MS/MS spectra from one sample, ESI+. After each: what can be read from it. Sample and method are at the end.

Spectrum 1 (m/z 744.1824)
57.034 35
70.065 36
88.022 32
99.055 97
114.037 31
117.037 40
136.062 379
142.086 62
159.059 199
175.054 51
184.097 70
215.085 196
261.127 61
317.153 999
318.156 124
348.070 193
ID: Composition C24H40N7O14P2S+; not identified further. Observed at 1.8 min.
Assigned peaks: 159.059: C6H11N2OS+ | 136.062: C5H6N5+ | 117.037: C5H9OS+ | 99.055: C4H7N2O+

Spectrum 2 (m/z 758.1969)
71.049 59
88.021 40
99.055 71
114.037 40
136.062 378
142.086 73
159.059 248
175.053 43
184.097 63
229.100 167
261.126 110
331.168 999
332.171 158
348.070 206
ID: Composition C25H42N7O14P2S+; not identified further. Observed at 2.1 min.
Assigned peaks: 159.059: C6H11N2OS+ | 136.062: C5H6N5+ | 114.037: C5H8NS+ | 99.055: C4H7N2O+ | 71.049: C4H7O+

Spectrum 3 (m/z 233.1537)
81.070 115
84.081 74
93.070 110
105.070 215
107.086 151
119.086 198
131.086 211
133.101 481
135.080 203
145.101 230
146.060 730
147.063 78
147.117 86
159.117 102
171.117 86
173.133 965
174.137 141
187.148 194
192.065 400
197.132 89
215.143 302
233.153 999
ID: Composition C15H21O2+; not identified further. Observed at 1.9 min.
Assigned peaks: 233.153: precursor | 215.143: C15H19O+ | 197.132: C15H17+ | 187.148: C14H19+ | 173.133: C13H17+ | 171.117: C13H15+ | 159.117: C12H15+ | 147.117: C11H15+ | 145.101: C11H13+ | 135.080: C9H11O+ | 133.101: C10H13+ | 131.086: C10H11+ | 119.086: C9H11+ | 107.086: C8H11+ | 105.070: C8H9+ | 93.070: C7H9+ | 81.070: C6H9+

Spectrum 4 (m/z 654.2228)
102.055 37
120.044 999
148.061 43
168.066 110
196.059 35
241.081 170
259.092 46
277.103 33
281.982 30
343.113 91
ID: Composition C27H36N5O14+; not identified further. Observed at 0.7 min.
Assigned peaks: 259.092: C10H15N2O6+ | 241.081: C10H13N2O5+ | 168.066: C8H10NO3+ | 120.044: C7H6NO+

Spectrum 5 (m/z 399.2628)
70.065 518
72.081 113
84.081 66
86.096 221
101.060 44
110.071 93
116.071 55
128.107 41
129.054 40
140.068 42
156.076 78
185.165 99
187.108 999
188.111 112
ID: Ion C19H35N4O5+, likely [M+H]+ of C19H34N4O5; structure open. Likely class: Polypeptides. Observed at 1.5 min.
Assigned peaks: 187.108: C8H15N2O3+ | 185.165: C10H21N2O+ | 156.076: C6H10N3O2+ | 128.107: C7H14NO+ | 116.071: C5H10NO2+ | 110.071: C5H8N3+ | 101.060: C5H9O2+ | 86.096: C5H12N+ | 84.081: C5H10N+ | 72.081: C4H10N+ | 70.065: C4H8N+
Possible structures for C19H34N4O5 [M+H]+ (probability): CC(C)CC(N)C(=O)NC(C(=O)N1CCCC1C(=O)NC(C)C(=O)O)C(C)C (in silico) 6% | CCC(C)C(N)C(=O)NC(C(=O)N1CCCC1C(=O)NC(C)C(=O)O)C(C)C (in silico) 4% | CCC(C)C(NC(=O)C(N)C(C)C)C(=O)N1CCCC1C(=O)NC(C)C(=O)O (in silico) 4% | not listed 86%

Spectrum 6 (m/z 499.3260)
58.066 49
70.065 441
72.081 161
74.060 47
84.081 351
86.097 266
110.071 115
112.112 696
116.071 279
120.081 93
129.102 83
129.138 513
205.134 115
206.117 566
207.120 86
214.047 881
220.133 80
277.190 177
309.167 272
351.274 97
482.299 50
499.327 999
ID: Ion C28H43N4O4+, likely [M+H]+ of C28H42N4O4; structure open. Likely class: Phenols. Observed at 2.0 min.
Assigned peaks: 499.327: precursor | 482.299: C28H40N3O4+ | 351.274: C19H35N4O2+ | 277.190: C16H25N2O2+ | 220.133: C13H18NO2+ | 206.117: C12H16NO2+ | 205.134: C12H17N2O+ | 129.138: C7H17N2+ | 129.102: C6H13N2O+ | 120.081: C8H10N+ | 116.071: C5H10NO2+ | 112.112: C7H14N+ | 110.071: C5H8N3+ | 86.097: C5H12N+ | 84.081: C5H10N+ | 74.060: C3H8NO+ | 72.081: C4H10N+ | 70.065: C4H8N+ | 58.066: C3H8N+
Possible structures for C28H42N4O4 [M+H]+ (probability): O=C(CCc1ccccc1O)NCCCNCCCCNCCCNC(=O)CCc1ccccc1O 21% | NCCCNCCCCN(CCCNC(=O)CCc1ccc(O)cc1)C(=O)CCc1ccc(O)cc1 (in silico) 3% | not listed 76%

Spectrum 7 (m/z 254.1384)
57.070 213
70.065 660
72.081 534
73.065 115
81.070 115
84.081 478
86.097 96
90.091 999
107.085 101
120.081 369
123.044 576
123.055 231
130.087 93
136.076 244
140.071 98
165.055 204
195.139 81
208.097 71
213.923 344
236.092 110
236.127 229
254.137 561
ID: Ion C13H20NO4+, likely [M+H]+ of C13H19NO4; structure open. Observed at 1.3 min.
Assigned peaks: 254.137: precursor | 236.127: C13H18NO3+ | 208.097: C11H14NO3+ | 195.139: C12H19O2+ | 165.055: C9H9O3+ | 140.071: C7H10NO2+ | 136.076: C8H10NO+ | 130.087: C6H12NO2+ | 123.044: C7H7O2+ | 120.081: C8H10N+ | 107.085: C8H11+ | 90.091: C4H12NO+ | 86.097: C5H12N+ | 84.081: C5H10N+ | 81.070: C6H9+ | 73.065: C4H9O+ | 72.081: C4H10N+ | 70.065: C4H8N+ | 57.070: C4H9+

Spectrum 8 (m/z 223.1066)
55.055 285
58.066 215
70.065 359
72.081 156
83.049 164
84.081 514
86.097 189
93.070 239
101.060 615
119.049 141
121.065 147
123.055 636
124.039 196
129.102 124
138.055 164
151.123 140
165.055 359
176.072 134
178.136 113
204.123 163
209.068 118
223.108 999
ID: C11H15N2O3+ fits the precursor and fragments; [M+H]+ of C11H14N2O3. Structure not assigned. Observed at 0.4 min.
Assigned peaks: 223.108: precursor | 165.055: C9H9O3+ | 151.123: C9H15N2+ | 138.055: C7H8NO2+ | 124.039: C6H6NO2+ | 123.055: C6H7N2O+ | 121.065: C8H9O+ | 119.049: C8H7O+ | 101.060: C5H9O2+ | 93.070: C7H9+ | 86.097: C5H12N+ | 84.081: C5H10N+ | 83.049: C5H7O+ | 72.081: C4H10N+ | 70.065: C4H8N+ | 58.066: C3H8N+ | 55.055: C4H7+

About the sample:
Species: Mus musculus
MS platform: Q Exactive
Preparation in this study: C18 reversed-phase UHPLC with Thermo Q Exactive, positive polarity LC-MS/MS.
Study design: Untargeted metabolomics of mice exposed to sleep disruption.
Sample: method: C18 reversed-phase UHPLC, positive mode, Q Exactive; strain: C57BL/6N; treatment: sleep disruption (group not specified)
Project: ONR MouseStudy
Keywords: Sleep disruption
Repository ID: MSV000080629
